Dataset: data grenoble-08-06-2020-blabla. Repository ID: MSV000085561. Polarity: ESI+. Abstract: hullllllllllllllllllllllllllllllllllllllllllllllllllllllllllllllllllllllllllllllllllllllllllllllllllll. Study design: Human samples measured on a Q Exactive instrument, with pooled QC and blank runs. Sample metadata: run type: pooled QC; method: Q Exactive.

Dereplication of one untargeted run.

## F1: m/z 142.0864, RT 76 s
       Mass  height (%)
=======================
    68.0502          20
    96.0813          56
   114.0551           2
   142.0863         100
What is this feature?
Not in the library, but it fragments like 1-(morpholin-4-yl)cyclobutane-1-carboxylic acid (O=C(O)C1(N2CCOCC2)CCC1) offset by -44.0262 = -C2H4O. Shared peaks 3, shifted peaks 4. Ion C7H12NO2+, neutral C7H11NO2. Treat the relationship as a lead only.
Assigned peaks: 68.0502 C4H6N+ loss of C3H6O2; 96.0813 C6H10N+ loss of CH2O2; 142.0863 C7H12NO2+ precursor

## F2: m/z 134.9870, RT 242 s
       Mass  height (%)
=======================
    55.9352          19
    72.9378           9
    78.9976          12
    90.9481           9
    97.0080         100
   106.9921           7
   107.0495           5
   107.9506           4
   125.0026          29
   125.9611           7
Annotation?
Unknown.

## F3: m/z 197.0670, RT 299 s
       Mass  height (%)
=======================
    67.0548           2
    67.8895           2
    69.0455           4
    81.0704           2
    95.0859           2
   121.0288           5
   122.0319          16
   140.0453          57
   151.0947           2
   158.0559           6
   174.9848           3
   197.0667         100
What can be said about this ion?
Likely formula C7H8N4O3 ([M+H]+, ion C7H9N4O3+).
Ranked candidates for C7H8N4O3 [M+H]+: 1,7-dimethyluric acid, Cn1c(=O)[nH]c2[nH]c(=O)n(C)c2c1=O, p=26%; 1,9-dimethyluric acid, Cn1c(=O)[nH]c2c([nH]c(=O)n2C)c1=O, p=5%; 1,3-dimethyluric acid, Cn1c(=O)c2[nH]c(=O)[nH]c2n(C)c1=O, p=4%; none of these, p=65%
Assigned peaks: 69.0455 C3H5N2+ loss of C4H4N2O3; 140.0453 C5H6N3O2+ loss of C2H3NO; 158.0559 C5H8N3O3+ loss of C2HN; 197.0667 C7H9N4O3+ precursor

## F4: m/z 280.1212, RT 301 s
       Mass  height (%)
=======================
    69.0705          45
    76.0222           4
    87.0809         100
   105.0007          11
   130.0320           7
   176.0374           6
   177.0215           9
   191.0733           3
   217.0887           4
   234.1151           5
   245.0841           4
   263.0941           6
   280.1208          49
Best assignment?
Composition C11H22NO5S+; not identified further.
Assigned peaks: 69.0705 C5H9+; 87.0809 C5H11O+ loss of C6H11NO4S; 105.0007 C3H5O2S+ loss of C8H17NO3; 130.0320 C5H8NOS+ loss of C6H14O4; 176.0374 C6H10NO3S+ loss of C5H12O2; 177.0215 C6H9O4S+ loss of C5H13NO; 280.1208 C11H22NO5S+ precursor

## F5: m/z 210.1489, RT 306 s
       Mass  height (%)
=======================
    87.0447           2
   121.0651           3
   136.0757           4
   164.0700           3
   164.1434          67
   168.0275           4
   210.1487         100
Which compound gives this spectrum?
Composition C12H20NO2+; not identified further.
Assigned peaks: 121.0651 C8H9O+ loss of C4H11NO; 136.0757 C8H10NO+ loss of C4H10O; 164.1434 C11H18N+ loss of CH2O2; 210.1487 C12H20NO2+ precursor

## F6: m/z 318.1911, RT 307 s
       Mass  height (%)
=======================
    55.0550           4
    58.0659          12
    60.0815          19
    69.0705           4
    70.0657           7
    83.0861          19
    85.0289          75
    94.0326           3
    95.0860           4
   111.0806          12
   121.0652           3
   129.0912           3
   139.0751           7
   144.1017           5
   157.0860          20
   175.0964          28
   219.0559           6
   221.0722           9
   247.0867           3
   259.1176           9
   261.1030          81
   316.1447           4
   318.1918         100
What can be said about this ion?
Level 3: CAR 8:1;O2 | C15H27NO6 | [M+H]+.
Assigned peaks: 55.0550 C4H7+; 58.0659 C3H8N+; 60.0815 C3H10N+; 69.0705 C5H9+; 70.0657 C4H8N+; 83.0861 C6H11+; 85.0289 C4H5O2+; 95.0860 C7H11+; 111.0806 C7H11O+; 139.0751 C8H11O2+ loss of C7H17NO4; 144.1017 C7H14NO2+ loss of C8H14O4; 157.0860 C8H13O3+ loss of C7H15NO3; 175.0964 C8H15O4+ loss of C7H13NO2; 259.1176 C12H19O6+ loss of C3H9N; 318.1918 C15H28NO6+ precursor

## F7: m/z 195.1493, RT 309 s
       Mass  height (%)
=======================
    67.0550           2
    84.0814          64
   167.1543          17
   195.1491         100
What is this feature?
Composition C11H19N2O+; not identified further.
Assigned peaks: 84.0814 C5H10N+ loss of C6H9NO; 167.1543 C10H19N2+ loss of CO; 195.1491 C11H19N2O+ precursor

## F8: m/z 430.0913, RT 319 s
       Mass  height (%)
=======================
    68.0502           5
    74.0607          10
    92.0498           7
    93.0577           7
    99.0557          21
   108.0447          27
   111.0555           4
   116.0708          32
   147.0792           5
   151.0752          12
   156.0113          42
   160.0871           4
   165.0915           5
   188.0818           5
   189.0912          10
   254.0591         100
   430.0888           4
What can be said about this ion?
Likely formula C16H19N3O9S ([M+H]+, ion C16H20N3O9S+).
Ranked candidates for C16H19N3O9S [M+H]+: Cc1cc(N(C2OC(C(=O)O)C(O)C(O)C2O)S(=O)(=O)c2ccc(N)cc2)no1, p=43%; Cc1cc(NS(=O)(=O)c2ccc(NC3OC(C(=O)O)C(O)C(O)C3O)cc2)no1 (in silico), p=7%; Cc1cc(N(C(=O)C2OC(O)C(O)C(O)C2O)S(=O)(=O)c2ccc(N)cc2)no1, p=4%; none of these, p=46%
Assigned peaks: 68.0502 C4H6N+; 74.0607 C3H8NO+; 92.0498 C6H6N+; 99.0557 C4H7N2O+; 108.0447 C6H6NO+; 111.0555 C5H7N2O+; 116.0708 C5H10NO2+; 151.0752 C9H11O2+; 156.0113 C6H6NO2S+; 165.0915 C10H13O2+; 188.0818 C10H10N3O+; 189.0912 C12H13O2+; 254.0591 C15H10O4+•; 430.0888 C16H20N3O9S+ precursor
